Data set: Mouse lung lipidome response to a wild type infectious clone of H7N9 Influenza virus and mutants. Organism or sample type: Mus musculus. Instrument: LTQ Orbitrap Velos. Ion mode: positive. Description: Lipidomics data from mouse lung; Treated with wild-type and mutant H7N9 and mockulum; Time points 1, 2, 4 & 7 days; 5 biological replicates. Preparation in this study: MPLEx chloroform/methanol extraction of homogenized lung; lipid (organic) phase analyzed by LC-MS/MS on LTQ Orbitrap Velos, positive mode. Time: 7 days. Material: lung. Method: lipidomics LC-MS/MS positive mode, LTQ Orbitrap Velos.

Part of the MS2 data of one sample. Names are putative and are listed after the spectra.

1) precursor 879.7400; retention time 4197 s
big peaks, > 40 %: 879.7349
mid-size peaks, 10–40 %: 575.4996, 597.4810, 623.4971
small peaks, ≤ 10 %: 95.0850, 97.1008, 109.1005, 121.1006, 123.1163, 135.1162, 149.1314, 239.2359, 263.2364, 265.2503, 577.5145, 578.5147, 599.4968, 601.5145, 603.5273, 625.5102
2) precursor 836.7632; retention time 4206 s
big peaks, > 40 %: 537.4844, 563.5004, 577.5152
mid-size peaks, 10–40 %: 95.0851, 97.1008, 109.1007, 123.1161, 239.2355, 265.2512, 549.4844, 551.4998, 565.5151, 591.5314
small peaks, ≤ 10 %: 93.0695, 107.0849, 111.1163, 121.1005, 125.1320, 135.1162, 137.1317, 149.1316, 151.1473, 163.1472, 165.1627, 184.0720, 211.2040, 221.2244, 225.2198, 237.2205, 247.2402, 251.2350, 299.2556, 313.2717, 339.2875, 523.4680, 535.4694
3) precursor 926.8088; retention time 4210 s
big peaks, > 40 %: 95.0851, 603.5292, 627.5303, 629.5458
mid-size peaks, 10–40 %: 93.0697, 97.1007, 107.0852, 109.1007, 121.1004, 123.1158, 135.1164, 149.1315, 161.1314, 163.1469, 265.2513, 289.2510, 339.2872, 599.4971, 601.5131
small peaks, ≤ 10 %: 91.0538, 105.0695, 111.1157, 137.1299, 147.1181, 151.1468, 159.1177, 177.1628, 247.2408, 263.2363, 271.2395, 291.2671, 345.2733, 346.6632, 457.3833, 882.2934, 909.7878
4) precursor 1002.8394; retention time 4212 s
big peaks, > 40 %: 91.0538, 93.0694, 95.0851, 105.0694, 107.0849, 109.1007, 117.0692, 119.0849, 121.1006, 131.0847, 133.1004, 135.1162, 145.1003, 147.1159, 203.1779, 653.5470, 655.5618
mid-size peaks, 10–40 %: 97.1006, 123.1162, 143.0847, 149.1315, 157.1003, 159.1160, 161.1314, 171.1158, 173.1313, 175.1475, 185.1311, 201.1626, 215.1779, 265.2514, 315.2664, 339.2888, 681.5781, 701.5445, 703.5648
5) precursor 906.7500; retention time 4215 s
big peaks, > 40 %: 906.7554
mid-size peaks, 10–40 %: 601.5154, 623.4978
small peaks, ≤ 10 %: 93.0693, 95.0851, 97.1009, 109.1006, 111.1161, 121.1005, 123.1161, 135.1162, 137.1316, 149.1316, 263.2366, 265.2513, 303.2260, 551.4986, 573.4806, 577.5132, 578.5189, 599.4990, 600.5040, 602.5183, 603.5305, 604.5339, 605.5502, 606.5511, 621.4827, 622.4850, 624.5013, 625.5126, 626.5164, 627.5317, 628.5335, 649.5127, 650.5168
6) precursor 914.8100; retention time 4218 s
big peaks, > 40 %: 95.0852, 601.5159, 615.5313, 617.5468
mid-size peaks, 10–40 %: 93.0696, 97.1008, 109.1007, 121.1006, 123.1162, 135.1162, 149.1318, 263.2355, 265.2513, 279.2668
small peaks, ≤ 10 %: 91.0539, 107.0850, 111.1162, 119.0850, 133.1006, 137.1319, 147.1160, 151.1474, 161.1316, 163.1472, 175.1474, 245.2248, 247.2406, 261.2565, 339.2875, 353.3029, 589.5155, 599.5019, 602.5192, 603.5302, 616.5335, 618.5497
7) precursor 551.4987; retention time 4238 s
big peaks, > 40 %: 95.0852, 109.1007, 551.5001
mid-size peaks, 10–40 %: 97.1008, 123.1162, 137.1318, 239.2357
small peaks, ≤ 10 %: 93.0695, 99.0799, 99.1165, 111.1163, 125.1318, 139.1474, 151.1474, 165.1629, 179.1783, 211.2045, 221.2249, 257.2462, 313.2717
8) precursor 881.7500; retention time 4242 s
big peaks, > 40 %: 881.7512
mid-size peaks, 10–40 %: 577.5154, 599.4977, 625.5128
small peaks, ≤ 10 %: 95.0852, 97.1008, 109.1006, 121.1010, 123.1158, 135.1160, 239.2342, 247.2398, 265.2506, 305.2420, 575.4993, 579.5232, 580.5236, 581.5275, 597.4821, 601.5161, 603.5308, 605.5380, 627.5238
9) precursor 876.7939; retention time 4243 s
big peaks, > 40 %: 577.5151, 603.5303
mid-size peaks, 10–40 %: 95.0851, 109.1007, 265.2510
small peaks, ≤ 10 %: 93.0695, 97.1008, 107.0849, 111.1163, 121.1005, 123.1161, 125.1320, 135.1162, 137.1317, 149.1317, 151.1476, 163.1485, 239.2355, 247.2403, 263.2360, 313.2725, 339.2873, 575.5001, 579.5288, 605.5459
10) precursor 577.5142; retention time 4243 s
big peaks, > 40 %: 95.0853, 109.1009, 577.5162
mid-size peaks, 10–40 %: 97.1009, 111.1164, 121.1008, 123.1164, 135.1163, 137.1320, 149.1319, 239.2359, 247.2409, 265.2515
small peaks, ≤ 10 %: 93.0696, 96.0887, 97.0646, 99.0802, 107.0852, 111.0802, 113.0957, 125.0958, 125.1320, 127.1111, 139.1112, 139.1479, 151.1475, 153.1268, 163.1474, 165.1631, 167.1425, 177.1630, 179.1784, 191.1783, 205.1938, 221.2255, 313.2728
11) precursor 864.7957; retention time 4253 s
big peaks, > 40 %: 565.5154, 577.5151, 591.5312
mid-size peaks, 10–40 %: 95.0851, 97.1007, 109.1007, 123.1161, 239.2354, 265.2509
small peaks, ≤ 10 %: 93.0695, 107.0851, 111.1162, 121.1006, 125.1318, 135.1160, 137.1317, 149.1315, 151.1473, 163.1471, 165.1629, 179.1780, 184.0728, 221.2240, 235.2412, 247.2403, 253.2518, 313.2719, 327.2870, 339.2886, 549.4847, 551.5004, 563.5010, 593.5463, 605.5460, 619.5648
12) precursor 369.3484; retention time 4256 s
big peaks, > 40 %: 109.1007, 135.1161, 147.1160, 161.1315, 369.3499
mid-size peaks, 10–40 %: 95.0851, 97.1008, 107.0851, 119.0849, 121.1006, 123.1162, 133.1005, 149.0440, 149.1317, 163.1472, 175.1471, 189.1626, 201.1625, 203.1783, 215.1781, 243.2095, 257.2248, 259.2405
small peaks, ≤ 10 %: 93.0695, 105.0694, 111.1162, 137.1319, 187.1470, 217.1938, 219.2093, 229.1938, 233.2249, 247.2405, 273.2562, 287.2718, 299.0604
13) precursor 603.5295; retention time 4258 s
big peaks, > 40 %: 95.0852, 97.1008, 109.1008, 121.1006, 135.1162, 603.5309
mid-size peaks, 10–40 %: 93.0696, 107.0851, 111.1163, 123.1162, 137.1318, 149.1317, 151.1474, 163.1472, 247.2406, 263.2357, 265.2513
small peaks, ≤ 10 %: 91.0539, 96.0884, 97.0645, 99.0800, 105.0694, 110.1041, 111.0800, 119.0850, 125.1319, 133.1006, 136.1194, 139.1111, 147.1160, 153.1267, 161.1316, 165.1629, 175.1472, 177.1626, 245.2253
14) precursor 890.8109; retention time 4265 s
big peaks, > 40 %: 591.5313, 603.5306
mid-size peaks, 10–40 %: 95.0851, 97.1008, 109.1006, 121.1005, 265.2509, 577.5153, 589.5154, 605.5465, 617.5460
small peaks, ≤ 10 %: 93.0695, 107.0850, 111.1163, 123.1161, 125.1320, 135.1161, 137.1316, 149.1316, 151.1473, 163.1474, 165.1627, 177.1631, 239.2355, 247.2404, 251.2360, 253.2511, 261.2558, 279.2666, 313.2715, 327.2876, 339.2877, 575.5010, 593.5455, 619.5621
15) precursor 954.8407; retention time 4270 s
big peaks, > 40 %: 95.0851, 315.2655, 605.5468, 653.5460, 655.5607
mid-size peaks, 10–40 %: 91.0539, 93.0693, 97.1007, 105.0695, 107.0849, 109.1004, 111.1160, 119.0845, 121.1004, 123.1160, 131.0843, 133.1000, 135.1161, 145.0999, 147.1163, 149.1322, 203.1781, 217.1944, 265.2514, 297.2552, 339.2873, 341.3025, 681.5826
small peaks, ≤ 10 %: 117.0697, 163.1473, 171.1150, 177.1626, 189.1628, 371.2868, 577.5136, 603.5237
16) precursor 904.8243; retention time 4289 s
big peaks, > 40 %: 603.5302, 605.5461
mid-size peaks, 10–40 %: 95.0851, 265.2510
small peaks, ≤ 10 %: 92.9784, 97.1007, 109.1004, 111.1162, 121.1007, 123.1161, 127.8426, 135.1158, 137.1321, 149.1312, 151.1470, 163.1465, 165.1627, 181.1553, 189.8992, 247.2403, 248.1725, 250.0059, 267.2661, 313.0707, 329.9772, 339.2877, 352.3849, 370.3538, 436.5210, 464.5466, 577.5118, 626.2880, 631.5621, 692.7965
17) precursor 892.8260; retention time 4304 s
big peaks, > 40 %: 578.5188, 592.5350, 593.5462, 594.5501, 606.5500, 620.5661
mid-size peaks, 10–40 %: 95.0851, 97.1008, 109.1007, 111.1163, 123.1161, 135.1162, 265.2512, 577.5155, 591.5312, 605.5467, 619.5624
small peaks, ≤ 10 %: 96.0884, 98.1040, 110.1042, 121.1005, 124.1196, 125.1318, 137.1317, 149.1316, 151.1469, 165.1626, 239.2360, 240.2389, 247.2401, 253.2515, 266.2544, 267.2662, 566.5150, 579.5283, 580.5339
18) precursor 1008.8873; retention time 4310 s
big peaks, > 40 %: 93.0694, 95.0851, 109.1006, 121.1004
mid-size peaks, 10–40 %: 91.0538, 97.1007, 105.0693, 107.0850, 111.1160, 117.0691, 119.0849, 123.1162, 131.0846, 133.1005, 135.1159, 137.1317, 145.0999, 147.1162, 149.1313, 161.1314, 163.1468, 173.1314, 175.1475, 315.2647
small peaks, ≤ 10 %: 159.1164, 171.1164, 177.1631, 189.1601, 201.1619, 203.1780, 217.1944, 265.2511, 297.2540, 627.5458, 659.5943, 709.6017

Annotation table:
1 (879.7400): Likely formula C55H100O6 ([M+Na]+, ion C55H100NaO6+). Likely class: Glycerolipids. Estimated probability 0.98.
Peak formulas, by exact mass: 95.0850: C7H11+; 97.1008: C7H13+; 109.1005: C8H13+; 121.1006: C9H13+; 123.1163: C9H15+; 135.1162: C10H15+; 149.1314: C11H17+; 239.2359: C16H31O+; 263.2364: C18H31O+; 597.4810: C37H66NaO4+; 599.4968: C37H68NaO4+; 603.5273: C37H72NaO4+; 623.4971: C39H68NaO4+; 879.7349: precursor
2 (836.7632): [M+NH4]+ of TG 49:1, C52H98O6 (rule-based lipid annotation). Only the total of carbons and double bonds is known.
Peak formulas, by exact mass: 95.0851: C7H11+; 97.1008: C7H13+; 109.1007: C8H13+; 111.1163: C8H15+; 121.1005: C9H13+; 123.1161: C9H15+; 135.1162: C10H15+; 137.1317: C10H17+; 225.2198: C15H29O+; 239.2355: C16H31O+; 265.2512: C18H33O+; 537.4844: C34H65O4+; 549.4844: C35H65O4+; 551.4998: C35H67O4+; 563.5004: C36H67O4+; 565.5151: C36H69O4+; 577.5152: C37H69O4+; 591.5314: C38H71O4+
3 (926.8088): Lipid: TG 56:5 (C59H104O6, [M+NH4]+). Only the total of carbons and double bonds is known.
Peak formulas, by exact mass: 91.0538: C7H7+; 93.0697: C7H9+; 95.0851: C7H11+; 97.1007: C7H13+; 105.0695: C8H9+; 107.0852: C8H11+; 109.1007: C8H13+; 111.1157: C8H15+; 121.1004: C9H13+; 123.1158: C9H15+; 135.1164: C10H15+; 149.1315: C11H17+; 151.1468: C11H19+; 161.1314: C12H17+; 163.1469: C12H19+; 177.1628: C13H21+; 247.2408: C18H31+; 263.2363: C18H31O+; 265.2513: C18H33O+; 271.2395: C20H31+; 289.2510: C20H33O+; 291.2671: C20H35O+; 339.2872: C21H39O3+; 603.5292: C39H71O4+; 627.5303: C41H71O4+; 629.5458: C41H73O4+; 909.7878: C59H105O6+ (NH3 lost)
4 (1002.8394): Level 3: TG 62:9 | C65H108O6 | [M+NH4]+. Only the total of carbons and double bonds is known.
Peak formulas, by exact mass: 91.0538: C7H7+; 93.0694: C7H9+; 95.0851: C7H11+; 97.1006: C7H13+; 105.0694: C8H9+; 107.0849: C8H11+; 109.1007: C8H13+; 117.0692: C9H9+; 119.0849: C9H11+; 121.1006: C9H13+; 123.1162: C9H15+; 131.0847: C10H11+; 133.1004: C10H13+; 135.1162: C10H15+; 143.0847: C11H11+; 145.1003: C11H13+; 147.1159: C11H15+; 149.1315: C11H17+; 157.1003: C12H13+; 159.1160: C12H15+; 161.1314: C12H17+; 171.1158: C13H15+; 173.1313: C13H17+; 175.1475: C13H19+; 185.1311: C14H17+; 201.1626: C15H21+; 203.1779: C15H23+; 215.1779: C16H23+; 265.2514: C18H33O+; 315.2664: C22H35O+; 339.2888: C21H39O3+; 653.5470: C43H73O4+; 655.5618: C43H75O4+; 681.5781: C45H77O4+; 701.5445: C47H73O4+; 703.5648: C47H75O4+
5 (906.7500): triacylglycerol; TG 55:8; C58H96O6; [M+NH4]+. Sum composition; the individual chains are not resolved.
Peak formulas, by exact mass: 93.0693: C7H9+; 95.0851: C7H11+; 97.1009: C7H13+; 109.1006: C8H13+; 111.1161: C8H15+; 121.1005: C9H13+; 123.1161: C9H15+; 135.1162: C10H15+; 137.1316: C10H17+; 149.1316: C11H17+; 263.2366: C18H31O+; 265.2513: C18H33O+; 551.4986: C35H67O4+; 599.4990: C39H67O4+; 601.5154: C39H69O4+; 603.5305: C39H71O4+; 621.4827: C41H65O4+; 623.4978: C41H67O4+; 627.5317: C41H71O4+; 649.5127: C43H69O4+; 906.7554: precursor
6 (914.8100): triacylglycerol; TG 55:4; C58H104O6; [M+NH4]+. Only the total of carbons and double bonds is known.
Peak formulas, by exact mass: 91.0539: C7H7+; 93.0696: C7H9+; 95.0852: C7H11+; 97.1008: C7H13+; 107.0850: C8H11+; 109.1007: C8H13+; 111.1162: C8H15+; 119.0850: C9H11+; 121.1006: C9H13+; 123.1162: C9H15+; 133.1006: C10H13+; 135.1162: C10H15+; 137.1319: C10H17+; 147.1160: C11H15+; 149.1318: C11H17+; 151.1474: C11H19+; 161.1316: C12H17+; 163.1472: C12H19+; 175.1474: C13H19+; 245.2248: C18H29+; 247.2406: C18H31+; 261.2565: C19H33+; 263.2355: C18H31O+; 265.2513: C18H33O+; 279.2668: C19H35O+; 339.2875: C21H39O3+; 353.3029: C22H41O3+; 589.5155: C38H69O4+; 599.5019: C39H67O4+; 601.5159: C39H69O4+; 603.5302: C39H71O4+; 615.5313: C40H71O4+; 617.5468: C40H73O4+
7 (551.4987): Composition C35H67O4+; not identified further. Likely class: Glycerolipids. Estimated probability 1.00.
Peak formulas, by exact mass: 95.0852: C7H11+; 97.1008: C7H13+; 109.1007: C8H13+; 111.1163: C8H15+; 123.1162: C9H15+; 125.1318: C9H17+; 137.1318: C10H17+; 151.1474: C11H19+; 165.1629: C12H21+; 221.2249: C16H29+; 239.2357: C16H31O+; 551.5001: precursor
8 (881.7500): Likely formula C55H102O6 ([M+Na]+, ion C55H102NaO6+). Likely class: Glycerolipids.
Peak formulas, by exact mass: 95.0852: C7H11+; 97.1008: C7H13+; 109.1006: C8H13+; 121.1010: C9H13+; 123.1158: C9H15+; 135.1160: C10H15+; 265.2506: C18H33O+; 581.5275: C40H69O2+; 597.4821: C37H66NaO4+; 625.5128: C39H70NaO4+; 881.7512: precursor
9 (876.7939): triacylglycerol; TG 52:2; C55H102O6; [M+NH4]+.
Peak formulas, by exact mass: 95.0851: C7H11+; 97.1008: C7H13+; 109.1007: C8H13+; 111.1163: C8H15+; 121.1005: C9H13+; 123.1161: C9H15+; 135.1162: C10H15+; 239.2355: C16H31O+; 247.2403: C18H31+; 265.2510: C18H33O+; 575.5001: C37H67O4+; 577.5151: C37H69O4+; 603.5303: C39H71O4+
10 (577.5142): Composition C37H69O4+; not identified further. Estimated probability 1.00.
Peak formulas, by exact mass: 93.0696: C7H9+; 95.0853: C7H11+; 97.1009: C7H13+; 107.0852: C8H11+; 109.1009: C8H13+; 111.1164: C8H15+; 121.1008: C9H13+; 123.1164: C9H15+; 135.1163: C10H15+; 137.1320: C10H17+; 139.1112: C9H15O+; 149.1319: C11H17+; 151.1475: C11H19+; 153.1268: C10H17O+; 163.1474: C12H19+; 165.1631: C12H21+; 239.2359: C16H31O+; 247.2409: C18H31+; 265.2515: C18H33O+; 577.5162: precursor
11 (864.7957): Level 3: TG 51:1 | C54H102O6 | [M+NH4]+. Only the total of carbons and double bonds is known.
Peak formulas, by exact mass: 95.0851: C7H11+; 97.1007: C7H13+; 109.1007: C8H13+; 111.1162: C8H15+; 121.1006: C9H13+; 123.1161: C9H15+; 135.1160: C10H15+; 137.1317: C10H17+; 151.1473: C11H19+; 239.2354: C16H31O+; 247.2403: C18H31+; 265.2509: C18H33O+; 563.5010: C36H67O4+; 565.5154: C36H69O4+; 577.5151: C37H69O4+; 591.5312: C38H71O4+; 605.5460: C39H73O4+
12 (369.3484): Composition C27H45+; not identified further. Likely class: Steroids and steroid derivatives. Estimated probability 1.00.
Peak formulas, by exact mass: 93.0695: C7H9+; 95.0851: C7H11+; 97.1008: C7H13+; 105.0694: C8H9+; 107.0851: C8H11+; 109.1007: C8H13+; 111.1162: C8H15+; 119.0849: C9H11+; 121.1006: C9H13+; 123.1162: C9H15+; 133.1005: C10H13+; 135.1161: C10H15+; 137.1319: C10H17+; 147.1160: C11H15+; 149.1317: C11H17+; 161.1315: C12H17+; 163.1472: C12H19+; 175.1471: C13H19+; 187.1470: C14H19+; 189.1626: C14H21+; 201.1625: C15H21+; 203.1783: C15H23+; 215.1781: C16H23+; 217.1938: C16H25+; 219.2093: C16H27+; 229.1938: C17H25+; 233.2249: C17H29+; 243.2095: C18H27+; 247.2405: C18H31+; 257.2248: C19H29+; 259.2405: C19H31+; 273.2562: C20H33+ (C7H12 lost); 287.2718: C21H35+ (C6H10 lost); 369.3499: precursor
13 (603.5295): Composition C39H71O4+; not identified further. Likely class: Glycerolipids.
Peak formulas, by exact mass: 91.0539: C7H7+; 93.0696: C7H9+; 95.0852: C7H11+; 97.0645: C6H9O+; 97.1008: C7H13+; 99.0800: C6H11O+; 105.0694: C8H9+; 107.0851: C8H11+; 109.1008: C8H13+; 111.0800: C7H11O+; 111.1163: C8H15+; 119.0850: C9H11+; 121.1006: C9H13+; 123.1162: C9H15+; 133.1006: C10H13+; 135.1162: C10H15+; 137.1318: C10H17+; 139.1111: C9H15O+; 147.1160: C11H15+; 149.1317: C11H17+; 151.1474: C11H19+; 153.1267: C10H17O+; 161.1316: C12H17+; 163.1472: C12H19+; 165.1629: C12H21+; 175.1472: C13H19+; 177.1626: C13H21+; 247.2406: C18H31+; 263.2357: C18H31O+; 265.2513: C18H33O+; 603.5309: precursor
14 (890.8109): Lipid: TG 53:2 (C56H104O6, [M+NH4]+). Only the total of carbons and double bonds is known.
Peak formulas, by exact mass: 95.0851: C7H11+; 97.1008: C7H13+; 109.1006: C8H13+; 111.1163: C8H15+; 121.1005: C9H13+; 123.1161: C9H15+; 135.1161: C10H15+; 149.1316: C11H17+; 247.2404: C18H31+; 265.2509: C18H33O+; 577.5153: C37H69O4+; 589.5154: C38H69O4+; 591.5313: C38H71O4+; 593.5455: C38H73O4+; 603.5306: C39H71O4+; 605.5465: C39H73O4+; 617.5460: C40H73O4+
15 (954.8407): Level 3: TG 58:5 | C61H108O6 | [M+NH4]+. Only the total of carbons and double bonds is known.
Peak formulas, by exact mass: 91.0539: C7H7+; 93.0693: C7H9+; 95.0851: C7H11+; 97.1007: C7H13+; 105.0695: C8H9+; 107.0849: C8H11+; 109.1004: C8H13+; 111.1160: C8H15+; 117.0697: C9H9+; 119.0845: C9H11+; 121.1004: C9H13+; 123.1160: C9H15+; 131.0843: C10H11+; 133.1000: C10H13+; 135.1161: C10H15+; 145.0999: C11H13+; 147.1163: C11H15+; 149.1322: C11H17+; 163.1473: C12H19+; 177.1626: C13H21+; 189.1628: C14H21+; 203.1781: C15H23+; 217.1944: C16H25+; 265.2514: C18H33O+; 297.2552: C22H33+; 315.2655: C22H35O+; 339.2873: C21H39O3+; 341.3025: C21H41O3+; 577.5136: C37H69O4+; 605.5468: C39H73O4+; 653.5460: C43H73O4+; 655.5607: C43H75O4+
16 (904.8243): Level 3: TG 54:2 | C57H106O6 | [M+NH4]+.
Peak formulas, by exact mass: 95.0851: C7H11+; 97.1007: C7H13+; 109.1004: C8H13+; 121.1007: C9H13+; 123.1161: C9H15+; 135.1158: C10H15+; 247.2403: C18H31+; 265.2510: C18H33O+; 603.5302: C39H71O4+; 605.5461: C39H73O4+; 631.5621: C41H75O4+
17 (892.8260): triacylglycerol; TG 53:1; C56H106O6; [M+NH4]+.
Peak formulas, by exact mass: 95.0851: C7H11+; 97.1008: C7H13+; 109.1007: C8H13+; 111.1163: C8H15+; 121.1005: C9H13+; 123.1161: C9H15+; 135.1162: C10H15+; 137.1317: C10H17+; 149.1316: C11H17+; 151.1469: C11H19+; 165.1626: C12H21+; 239.2360: C16H31O+; 247.2401: C18H31+; 265.2512: C18H33O+; 267.2662: C18H35O+; 577.5155: C37H69O4+; 591.5312: C38H71O4+; 593.5462: C38H73O4+; 605.5467: C39H73O4+; 619.5624: C40H75O4+
18 (1008.8873): Likely formula C65H114O6 ([M+NH4]+, ion C65H118NO6+). Likely class: Glycerolipids.
Peak formulas, by exact mass: 91.0538: C7H7+; 93.0694: C7H9+; 95.0851: C7H11+; 97.1007: C7H13+; 105.0693: C8H9+; 107.0850: C8H11+; 109.1006: C8H13+; 111.1160: C8H15+; 117.0691: C9H9+; 119.0849: C9H11+; 121.1004: C9H13+; 123.1162: C9H15+; 131.0846: C10H11+; 133.1005: C10H13+; 135.1159: C10H15+; 137.1317: C10H17+; 145.0999: C11H13+; 147.1162: C11H15+; 149.1313: C11H17+; 159.1164: C12H15+; 161.1314: C12H17+; 163.1468: C12H19+; 171.1164: C13H15+; 173.1314: C13H17+; 175.1475: C13H19+; 177.1631: C13H21+; 201.1619: C15H21+; 203.1780: C15H23+; 217.1944: C16H25+; 265.2511: C18H33O+; 659.5943: C43H79O4+
